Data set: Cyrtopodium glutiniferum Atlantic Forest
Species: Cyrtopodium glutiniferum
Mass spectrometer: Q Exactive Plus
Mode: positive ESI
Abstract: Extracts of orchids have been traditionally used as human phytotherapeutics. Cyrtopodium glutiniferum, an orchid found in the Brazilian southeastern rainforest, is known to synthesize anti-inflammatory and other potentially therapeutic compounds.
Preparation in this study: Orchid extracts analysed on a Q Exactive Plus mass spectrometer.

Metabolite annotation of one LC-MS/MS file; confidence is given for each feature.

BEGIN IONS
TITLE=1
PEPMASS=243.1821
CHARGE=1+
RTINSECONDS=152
243.1823 100 C11H23N4O2+ precursor
121.0654 53 C8H9O+
70.0660 51 C4H8N+
116.0712 41 C5H10NO2+
60.0566 26
69.0707 24 C5H9+
175.1196 19 C6H15N4O2+ (loss of C5H8)
158.0930 16 C6H12N3O2+ (loss of C5H11N)
130.0981 11 C5H12N3O+
198.1610 11 C10H20N3O+ (loss of CH3NO)
128.1188 9 C6H14N3+
115.0872 6 C5H11N2O+
72.0817 6 C4H10N+
112.0875 5 C5H10N3+
133.0976 5 C5H13N2O2+
93.0706 3 C7H9+
71.0692 3
138.0555 3
86.0972 3 C5H12N+
114.1028 2 C5H12N3+
END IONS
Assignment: Likely formula C11H22N4O2 ([M+H]+, ion C11H23N4O2+).
Possible structures for C11H22N4O2 [M+H]+ (probability): 0.50 CC(C)=CCN=C(N)NCCCC(N)C(=O)O; 0.03 CC(C)=CCN(CCCC(N)C(=O)O)C(=N)N (in silico); 0.47 none of these

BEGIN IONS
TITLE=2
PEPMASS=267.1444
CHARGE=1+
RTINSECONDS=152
85.0292 100 C4H5O2+
69.0708 35 C5H9+
87.0812 33 C5H11O+
127.0395 23 C6H7O3+
145.0502 23 C6H9O4+
97.0293 20 C5H5O2+
168.0660 20
227.1031 15
116.0714 13
69.0344 12 C4H5O+
84.0452 12
107.0498 12 C7H7O+
101.0601 9 C5H9O2+
136.0622 8
109.0289 8 C6H5O2+
61.0292 7 C2H5O2+
70.0659 7
250.1078 7
86.0325 7
81.0341 6 C5H5O+
163.0604 6 C6H11O5+
73.0292 6 C3H5O2+
89.0603 5 C4H9O2+
55.0550 5 C4H7+
END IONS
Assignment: Likely formula C11H22O7 ([M+H]+, ion C11H23O7+). Likely class: Fatty Acyls.
Possible structures for C11H22O7 [M+H]+ (probability): 0.14 2-(hydroxymethyl)-6-(4-hydroxypentoxy)oxane-3,4,5-triol, CC(O)CCCOC1OC(CO)C(O)C(O)C1O; 0.03 CC(CCO)COC1OC(CO)C(O)C(O)C1O (in silico); 0.83 none of these

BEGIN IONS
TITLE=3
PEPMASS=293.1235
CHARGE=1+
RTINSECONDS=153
131.0709 100 C6H11O3+
85.0292 68 C4H5O2+
113.0604 36 C6H9O2+
145.0500 20 C6H9O4+
95.0499 18 C6H7O+
127.0395 15 C6H7O3+
97.0291 13 C5H5O2+
69.0344 11 C4H5O+
84.0816 9
81.0343 8 C5H5O+
57.0708 8 C4H9+
67.0551 7 C5H7+
132.0742 7
149.0237 7 C8H5O3+
276.1464 7
107.0499 6 C7H7O+
61.0294 5 C2H5O2+
109.0289 5 C6H5O2+
85.0655 5 C5H9O+
121.0658 5 C8H9O+
91.0396 4 C3H7O3+
END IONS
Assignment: The ion is C12H21O8+.

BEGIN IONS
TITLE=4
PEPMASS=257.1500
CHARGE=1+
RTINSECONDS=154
100.0764 100 C5H10NO+
107.0498 94 C7H7O+
152.0712 91 C8H10NO2+
164.0713 77 C9H10NO2+ (loss of C3H11NO2)
146.0605 64 C9H8NO+
70.0659 56 C4H8N+
162.0554 48 C9H8NO2+ (loss of C3H13NO2)
239.1404 47 C12H19N2O3+ (loss of H2O)
125.0714 43 C6H9N2O+
151.0869 35 C8H11N2O+
118.0660 33 C8H8N+
134.0605 32 C8H8NO+
240.0877 27
131.0707 27 C6H11O3+
174.0763 26 C7H12NO4+ (loss of C5H9N)
84.0453 24 C4H6NO+
110.0608 23 C6H8NO+
241.0875 22
98.0607 22 C5H8NO+
180.0663 21 C9H10NO3+ (loss of C3H11NO)
97.0290 21 C5H5O2+
82.0658 20 C5H8N+
169.0976 19 C8H13N2O2+ (loss of C4H8O2)
111.0445 18 C6H7O2+
257.1534 18 C12H21N2O4+ precursor
212.0919 18 C10H14NO4+ (loss of C2H7N)
106.0658 18 C7H8N+
130.0979 17
END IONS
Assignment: The ion is C12H21N2O4+.

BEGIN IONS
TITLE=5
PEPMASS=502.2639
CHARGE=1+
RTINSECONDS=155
87.0561 100 C3H7N2O+
356.1942 66 C21H24F2N3+
101.0718 57 C4H9N2O+
86.0971 47 C5H12N+
70.0660 40 C4H8N+
129.0663 37 C5H9N2O2+
243.1102 36 C9H15N4O4+
72.0817 34 C4H10N+
147.0768 29 C5H11N2O3+
328.1985 28
84.0814 25 C5H10N+
130.0503 25 C5H8NO3+
260.1616 24 C11H22N3O4+
239.1508 17 C11H19N4O2+
88.0765 17 C4H10NO+
84.0452 10 C4H6NO+
200.1399 8 C9H18N3O2+
85.0287 7 C4H5O2+
357.1985 7
254.1531 6 C9H21FN3O4+
107.0495 6 C7H7O+
183.1141 6
205.0711 6 C7H8F3N4+
169.1355 5
485.2346 5
266.1124 5 C10H15F3N3O2+
143.9489 5
157.0983 4 C7H13N2O2+
END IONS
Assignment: Level 4: C23H34F3N5O4 | [M+H]+.

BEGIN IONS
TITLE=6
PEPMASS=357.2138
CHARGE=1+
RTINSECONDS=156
70.0660 100 C4H8N+
357.2137 44 C16H29N4O5+ precursor
141.1027 28 C7H13N2O+
72.0816 22 C4H10N+
169.0977 22 C8H13N2O2+
169.1342 18 C9H17N2O+
84.0815 13 C5H10N+
268.1661 12 C13H22N3O3+ (loss of C3H7NO2)
244.1296 10 C10H18N3O4+
286.1776 8 C13H24N3O4+ (loss of C3H5NO)
129.1029 8 C6H13N2O+
197.1286 7 C10H17N2O2+
189.1242 7 C8H17N2O3+
147.0765 6 C5H11N2O3+
173.0930 5 C7H13N2O3+
71.0692 5
86.0971 5 C5H12N+
187.1083 4 C8H15N2O3+
107.0498 4 C7H7O+
END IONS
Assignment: Likely formula C16H28N4O5 ([M+H]+, ion C16H29N4O5+). Likely class: Polypeptides.
Possible structures for C16H28N4O5 [M+H]+ (probability): 0.19 CC(N)C(=O)N1CCCC1C(=O)NC(C(=O)NC(C)C(=O)O)C(C)C (in silico); 0.81 none of these

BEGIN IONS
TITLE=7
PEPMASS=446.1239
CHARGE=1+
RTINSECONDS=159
281.0599 100 C12H13N2O4S+
196.0435 88 C9H10NO2S+
428.1133 62 C17H22N3O8S+ (loss of H2O)
299.0704 52 C12H15N2O5S+
178.0328 52 C9H8NOS+
72.0817 40 C4H10N+
86.0971 23 C5H12N+
84.0454 22 C4H6NO+
84.0816 22 C5H10N+
179.0171 19 C9H7O2S+
189.0008 17
154.0864 15 C8H12NO2+
353.0821 13 C15H17N2O6S+ (loss of C2H7NO3)
70.0659 12 C4H8N+
130.0869 11 C6H12NO2+
130.0504 10 C5H8NO3+
155.0166 10 C7H7O2S+
159.0764 10 C6H11N2O3+
107.0497 9 C7H7O+
429.1159 9
129.1025 9 C6H13N2O+
197.0466 9
131.0820 9 C5H11N2O2+
211.0389 9 C5H11N2O5S+
171.1495 9 C9H19N2O+
131.0456 8 C4H7N2O3+
207.0112 8 C10H7O3S+
248.1248 8 C9H18N3O5+
END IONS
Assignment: Likely formula C17H23N3O9S ([M+H]+, ion C17H24N3O9S+). Likely class: Carboxylic acids and derivatives.

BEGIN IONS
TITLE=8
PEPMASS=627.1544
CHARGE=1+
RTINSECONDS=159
627.1550 100 C22H36KO18+ precursor
107.0497 35 C7H7O+
85.0292 20 C4H5O2+
325.1135 14
145.0497 9 C6H9O4+
163.0599 5
127.0395 4 C6H7O3+
97.0289 4 C5H5O2+
70.0660 3
449.0797 3 C13H21O17+
184.1781 2
135.1700 2
END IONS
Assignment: Likely formula C22H36O18 ([M+K]+, ion C22H36KO18+). Likely class: Organooxygen compounds. This ion alone may not settle the call.

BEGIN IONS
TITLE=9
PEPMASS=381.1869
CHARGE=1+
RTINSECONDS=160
297.1453 100 C14H21N2O5+ (loss of CH8O4)
70.0660 39 C4H8N+
345.1671 39 C15H25N2O7+ (loss of 2 H2O)
86.0972 33 C5H12N+
363.1783 28 C15H27N2O8+ (loss of H2O)
298.1478 20
84.0452 19 C4H6NO+
364.1595 18
201.1245 18 C9H17N2O3+
97.0290 15 C5H5O2+
173.1293 14 C8H17N2O2+
327.1557 14
84.0813 14 C5H10N+
129.1026 14 C6H13N2O+
81.0342 13 C5H5O+
85.0291 13 C4H5O2+
209.0929 13 C10H13N2O3+
202.1075 13 C9H16NO4+
132.1021 13 C6H14NO2+
219.1348 12 C9H19N2O4+
127.0394 12 C6H7O3+
138.0551 11 C7H8NO2+
69.0342 10 C4H5O+
172.0974 6 C8H14NO3+
110.0606 6 C6H8NO+
328.1405 6 C15H22NO7+ (loss of 2 H2O + NH3)
99.0445 5 C5H7O2+
60.0452 5 C2H6NO+
END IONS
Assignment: Likely formula C15H28N2O9 ([M+H]+, ion C15H29N2O9+).

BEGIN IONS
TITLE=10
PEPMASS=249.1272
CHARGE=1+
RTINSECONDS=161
72.0816 100 C4H10N+
150.0587 19 C5H12NO2S+ (loss of C5H9NO)
189.0664 15
249.1274 11 C10H21N2O3S+ precursor
73.0849 6
104.0536 5 C4H10NS+
133.0324 4 C5H9O2S+
END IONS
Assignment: C10H20N2O3S, [M+H]+: CSCCC(NC(=O)C(N)C(C)C)C(=O)O or an isomer (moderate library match). (Carboxylic acids and derivatives)

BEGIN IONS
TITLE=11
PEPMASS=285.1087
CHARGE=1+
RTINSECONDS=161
208.0611 100 C10H10NO4+ (loss of C2H7NO2)
250.0717 78 C12H12NO5+ (loss of H2O + NH3)
225.0877 52 C10H13N2O4+ (loss of C2H4O2)
180.0662 51 C9H10NO3+
232.0614 33 C12H10NO4+ (loss of 2 H2O + NH3)
107.0498 32 C7H7O+
222.0767 29 C11H12NO4+ (loss of CH5NO2)
182.0817 27 C9H12NO3+
70.0659 23 C4H8N+
136.0761 22 C8H10NO+
207.0776 19 C10H11N2O3+ (loss of C2H6O3)
152.0710 17 C8H10NO2+
285.1093 16 C12H17N2O6+ precursor
209.0645 15
251.0753 15
84.0815 14 C5H10N+
161.0713 10 C9H9N2O+
215.1402 7
233.0642 7
204.0659 7 C11H10NO3+ (loss of CH7NO3)
268.0826 7 C12H14NO6+ (loss of NH3)
181.0694 7
226.0907 6
128.0710 6 C6H10NO2+
267.0982 6 C12H15N2O5+ (loss of H2O)
249.0876 6 C12H13N2O4+ (loss of 2 H2O)
192.0661 6 C10H10NO3+ (loss of C2H7NO3)
190.0499 6 C10H8NO3+ (loss of C2H9NO3)
END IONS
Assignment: The ion is C12H17N2O6+.

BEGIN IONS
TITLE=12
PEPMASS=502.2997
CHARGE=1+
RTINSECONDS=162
502.3017 100 C21H40N7O7+ precursor
72.0816 51 C4H10N+
70.0660 44 C4H8N+
403.2318 24 C16H31N6O6+ (loss of C5H9NO)
175.1194 22 C6H15N4O2+
112.0876 10 C5H10N3+
201.1233 9
115.0872 9 C5H11N2O+
173.0929 8 C7H13N2O3+
84.0453 8 C4H6NO+
116.0712 8 C5H10NO2+
102.0557 7 C4H8NO2+
257.1618 7 C11H21N4O3+
229.1198 7 C10H17N2O4+
86.0973 6 C5H12N+
84.0817 5 C5H10N+
404.2333 5
158.0936 4 C6H12N3O2+
251.1160 4 C11H15N4O3+
209.0939 4 C10H13N2O3+
183.1142 4 C9H15N2O2+
274.1894 2 C11H24N5O3+
110.0721 2 C5H8N3+
END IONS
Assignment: Likely formula C21H39N7O7 ([M+H]+, ion C21H40N7O7+). Likely class: Polypeptides.
Possible structures for C21H39N7O7 [M+H]+ (probability): 0.10 CC(C)C(N)C(=O)NC(CCC(=O)O)C(=O)NC(CCCNC(=N)N)C(=O)NC(C(=O)O)C(C)C (in silico); 0.90 none of these

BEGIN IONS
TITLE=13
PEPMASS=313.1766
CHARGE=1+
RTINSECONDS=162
313.1765 100 C15H25N2O5+ precursor
142.1231 64 C8H16NO+
137.0600 62 C8H9O2+
70.0659 51 C4H8N+
295.1664 48 C15H23N2O4+ (loss of H2O)
107.0499 41 C7H7O+
151.0401 30 C8H7O3+
84.0816 27 C5H10N+
192.1021 22 C11H14NO2+
152.0707 21 C8H10NO2+
297.0982 21
124.1124 21 C8H14N+
72.0815 20 C4H10N+
148.1120 19 C10H14N+
181.0615 16 C8H9N2O3+
296.1133 16
208.1207 13 C11H16N2O2+•
295.1326 13
134.0971 9 C9H12N+
123.0445 9 C7H7O2+
69.0342 9 C4H5O+
199.1079 8 C9H15N2O3+
143.1265 8
118.0504 8 C4H8NO3+
85.0291 8 C4H5O2+
110.0606 7 C6H8NO+
91.0548 7 C7H7+
124.0762 7 C7H10NO+
END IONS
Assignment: Ion formula probably C15H25N2O5+. This ion alone may not settle the call.

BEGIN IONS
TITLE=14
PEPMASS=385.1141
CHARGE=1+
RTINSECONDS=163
161.0602 100 C10H9O2+
193.0865 73 C11H13O3+
107.0498 48 C7H7O+
133.0655 45 C9H9O+
123.0447 39 C7H7O2+
105.0704 37 C8H9+
70.0660 30
167.0707 24 C9H11O3+
251.0933 20 C13H15O5+
368.1343 20
116.1075 20
307.0824 17 C15H15O7+ (loss of C2H6O3)
85.0291 16 C4H5O2+
127.0395 15 C6H7O3+
261.0769 14 C14H13O5+
117.1105 13
187.0613 13 C8H11O5+
385.1137 12 C17H21O10+ precursor
207.0660 12 C11H11O4+
194.0901 11
108.0530 11
189.0772 11 C8H13O5+
253.0720 11 C12H13O6+
137.0600 7 C8H9O2+
121.0654 7 C8H9O+
279.1637 7
69.0343 6 C4H5O+
84.0815 6
END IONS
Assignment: Formula only (level 4): C17H20O10, [M+H]+.

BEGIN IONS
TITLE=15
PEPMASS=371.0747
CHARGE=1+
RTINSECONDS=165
371.0750 100 C14H20KO9+ precursor
107.0498 27 C7H7O+
104.0714 5
248.1127 4
87.0447 2 C4H7O2+
110.0716 2
70.0659 2
84.0815 2
86.0610 2
354.1532 2
98.0606 1
98.9848 1 C2H4KO2+
247.0727 1
END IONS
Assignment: Likely formula C14H20O9 ([M+K]+, ion C14H20KO9+). Likely class: Organooxygen compounds. This ion alone may not settle the call.

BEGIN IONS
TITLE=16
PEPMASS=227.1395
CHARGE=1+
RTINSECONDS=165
84.0816 100 C5H10N+
107.0498 49 C7H7O+
181.1341 30 C10H17N2O+ (loss of CH2O2)
70.0660 24 C4H8N+
227.1407 23 C11H19N2O3+ precursor
106.0658 21 C7H8N+
210.0769 20
100.1129 19 C6H14N+
98.0608 18 C5H8NO+
122.0275 14
192.0658 13
87.0448 13 C4H7O2+
166.0868 12 C9H12NO2+ (loss of C2H7NO)
84.0452 11 C4H6NO+
116.0712 10 C5H10NO2+
181.0500 10
182.0820 9 C9H12NO3+ (loss of C2H7N)
210.1121 8
168.0658 7 C8H10NO3+ (loss of C3H9N)
115.0873 7 C5H11N2O+
85.0850 7
142.0507 7 C6H8NO3+ (loss of C5H11N)
209.0931 7
138.0553 6 C7H8NO2+ (loss of C4H11NO)
184.0980 6 C9H14NO3+ (loss of C2H5N)
96.0816 6 C6H10N+
164.0706 6 C9H10NO2+ (loss of C2H9NO)
148.0757 6 C9H10NO+ (loss of C2H9NO2)
END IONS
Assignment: Likely formula C11H18N2O3 ([M+H]+, ion C11H19N2O3+). Likely class: Carboxylic acids and derivatives.

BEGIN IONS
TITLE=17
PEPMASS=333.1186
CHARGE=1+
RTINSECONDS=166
171.0657 100 C8H11O4+
139.0394 80 C7H7O3+
85.0292 37 C4H5O2+
111.0447 29 C6H7O2+
70.0660 16
137.0602 12 C8H9O2+
172.0690 10
97.0292 10 C5H5O2+
84.0815 9
140.0428 9
69.0343 8 C4H5O+
127.0397 8 C6H7O3+
81.0343 5 C5H5O+
145.0499 4 C6H9O4+
END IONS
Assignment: Formula C14H20O9 ([M+H]+), rings plus double bonds: 5. No structure assigned.

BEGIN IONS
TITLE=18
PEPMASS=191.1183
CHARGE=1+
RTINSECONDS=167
107.0498 100 C7H7O+ (loss of C4H8N2)
85.0768 97 C4H9N2+
191.1186 56 C11H15N2O+ precursor
133.0653 29 C9H9O+ (loss of C2H6N2)
145.0763 18 C9H9N2+ (loss of C2H6O)
105.0705 11 C8H9+ (loss of C3H6N2O)
164.0709 9
108.0531 8
163.0873 7 C9H11N2O+ (loss of C2H4)
146.0604 6 C9H8NO+ (loss of C2H7N)
58.0660 6 C3H8N+
96.0452 6 C5H6NO+ (loss of C6H9N)
174.0559 5
86.0800 5
173.0718 5
146.0969 4 C10H12N+ (loss of CH3NO)
END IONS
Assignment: The ion is C11H15N2O+.

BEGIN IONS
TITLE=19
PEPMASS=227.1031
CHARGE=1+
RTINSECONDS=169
106.0658 100 C7H8N+
166.0867 59 C9H12NO2+ (loss of CH3NO2)
210.0767 58 C10H12NO4+ (loss of NH3)
227.1045 45 C10H15N2O4+ precursor
84.0815 44 C5H10N+
192.0662 39 C10H10NO3+ (loss of H2O + NH3)
100.1127 29
184.0975 29 C9H14NO3+ (loss of HNCO)
107.0498 28 C7H7O+
149.1078 25 C9H13N2+ (loss of CH2O4)
191.1187 24
148.0761 24 C9H10NO+ (loss of CH5NO3)
209.1295 20
168.0656 17 C8H10NO3+ (loss of C2H5NO)
70.0659 17 C4H8N+
98.0608 15 C5H8NO+
209.0934 15 C10H13N2O3+ (loss of H2O)
163.1237 15
185.0918 14
181.1342 13
182.0823 12 C9H12NO3+ (loss of CH3NO)
80.0502 12 C5H6N+
87.0448 12 C4H7O2+
136.0762 11 C8H10NO+ (loss of C2H5NO3)
142.0502 11 C6H8NO3+ (loss of C4H7NO)
114.9619 10
116.0711 10 C5H10NO2+
110.0605 10 C6H8NO+
END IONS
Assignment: Likely formula C10H14N2O4 ([M+H]+, ion C10H15N2O4+).
Possible structures for C10H14N2O4 [M+H]+ (probability): 0.09 Porphobilinogen, NCc1[nH]cc(CCC(=O)O)c1CC(=O)O; 0.04 5-amino-2-(furan-2-ylmethylamino)-5-oxopentanoic acid, NC(=O)CCC(NCc1ccco1)C(=O)O; 0.87 none of these

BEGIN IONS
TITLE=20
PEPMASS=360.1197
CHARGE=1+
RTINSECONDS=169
360.1201 100 C17H18N3O6+ precursor
110.0719 62 C5H8N3+
314.1146 38 C16H16N3O4+ (loss of CH2O2)
296.1039 35 C16H14N3O3+ (loss of CH2O2 + H2O)
136.0510 21 C6H6N3O+
133.0653 17 C9H9O+
163.0607 15 C6H11O5+
85.0292 12 C4H5O2+
70.0660 12 C4H8N+
72.0816 9 C4H10N+
342.1098 8 C17H16N3O5+ (loss of H2O)
315.1173 7
184.0972 7 C9H14NO3+
107.0499 7 C7H7O+
297.1067 7
137.0607 6 C8H9O2+
145.0501 6 C6H9O4+
127.0395 5 C6H7O3+
177.0549 5 C10H9O3+
86.0971 4 C5H12N+
95.0611 4 C5H7N2+
327.1027 3
247.1124 3
111.0561 3 C5H7N2O+
131.0496 3 C9H7O+
154.0866 3 C8H12NO2+
111.0752 3
344.1276 3
END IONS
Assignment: Likely formula C17H17N3O6 ([M+H]+, ion C17H18N3O6+). Likely class: Carboxylic acids and derivatives.

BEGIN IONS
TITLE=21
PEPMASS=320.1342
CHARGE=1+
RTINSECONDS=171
158.0818 100 C7H12NO3+
70.0659 91 C4H8N+
113.0606 84 C6H9O2+
145.0765 71
107.0498 70 C7H7O+
60.0451 42 C2H6NO+
140.0708 40 C7H10NO2+
85.0288 38 C4H5O2+
276.1347 35
86.0971 35 C5H12N+
97.0289 33 C5H5O2+
144.0661 30 C6H10NO3+
112.0761 30 C6H10NO+
84.0815 30 C5H10N+
132.0810 30 C9H10N+
141.0548 28 C7H9O3+
69.0706 19 C5H9+
303.1342 16
200.0920 16 C9H14NO4+
98.0607 15 C5H8NO+
234.1245 15
96.0450 15 C5H6NO+
95.0497 15 C6H7O+
127.0392 14 C6H7O3+
123.0446 14 C7H7O2+
137.0600 12 C8H9O2+
169.0973 12
57.0343 11 C3H5O+
END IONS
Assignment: Ion formula probably C13H22NO8+.

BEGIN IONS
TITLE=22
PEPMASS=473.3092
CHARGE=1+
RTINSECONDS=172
129.1028 100 C6H13N2O+
84.0816 50 C5H10N+
473.3102 48 C21H41N6O6+ precursor
72.0816 28 C4H10N+
143.1183 13 C7H15N2O+
86.0972 12 C5H12N+
398.2783 9 C19H36N5O4+ (loss of C2H5NO2)
262.1041 8 C9H16N3O6+
70.0658 5 C4H8N+
130.1066 5
244.0938 5 C9H14N3O5+
303.2038 4 C13H27N4O4+
84.0451 4 C4H6NO+
END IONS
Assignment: Likely formula C21H40N6O6 ([M+H]+, ion C21H41N6O6+). Likely class: Polypeptides.
